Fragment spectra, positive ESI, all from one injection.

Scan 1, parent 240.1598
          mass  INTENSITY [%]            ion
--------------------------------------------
       81.0702           19.6        C6H9+
       83.0494           26.5       C5H7O+
      111.0444           55.0      C6H7O2+
      149.1329           34.1 C11H17+ (C2H5NO3 lost)
      167.1435          100.0 C11H19O+ (C2H3NO2 lost)
      177.1278           21.2 C12H17O+ (CH5NO2 lost)
      195.1383           45.0 C12H19O2+ (CH3NO lost)
      205.1227           22.9 C13H17O2+ (H2O + NH3 lost)
      223.1335           37.6 C13H19O3+ (NH3 lost)
      240.1587           22.3    precursor
Identity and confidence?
Composition C13H22NO3+; not identified further. Retention time: 5.5 min.

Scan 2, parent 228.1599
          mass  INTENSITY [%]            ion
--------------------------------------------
       81.0703           17.1        C6H9+
      123.1171           14.7       C9H15+
      147.1171          100.0 C11H15+ (CH7NO3 lost)
      157.1015           18.3 C12H13+ (H9NO3 lost)
      163.9404           16.3
      165.1278           54.6 C11H17O+ (CH5NO2 lost)
      175.1122           27.2 C12H15O+ (2 H2O + NH3 lost)
      193.1228           24.5 C12H17O2+ (H2O + NH3 lost)
      211.1333           20.6 C12H19O3+ (NH3 lost)
      228.1598           27.6    precursor
Annotation?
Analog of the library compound (NC(CCCCCC(=O)O)CCCCC(=O)O); mass difference -18.0106, -H2O. Ion formula C12H22NO3+. The scaffold is a hypothesis. Retention time: 5.6 min.

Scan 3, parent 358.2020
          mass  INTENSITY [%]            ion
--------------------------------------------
       91.0547            4.9        C7H7+
      105.0702            9.0        C8H9+
      131.0492            5.3       C9H7O+
      149.0600           91.0      C9H9O2+
      163.0756           10.5    C10H11O2+
      267.1013           10.3
      281.1182            3.7 C18H17O3+ (C3H11NO lost)
      285.1119            8.6 C17H17O4+ (C4H11N lost)
      299.1277           17.9 C18H19O4+ (C3H9N lost)
      358.2019          100.0    precursor
Which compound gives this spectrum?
Composition C21H28NO4+; not identified further. Retention time: 5.6 min.

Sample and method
Mass spectrometer: Q-Exactive
Study design: Non-targeted LC-MS/MS of dissolved organic matter extracts from seawater at a pier. Runs appear to cover different sample volumes or extraction amounts (100, 500, 1000, 1L1g) with five replicates each plus blanks.
Method: Q-Exactive LC-MS/MS
Run type: blank
Study: DOM Scripps Pier - 02162016
MassIVE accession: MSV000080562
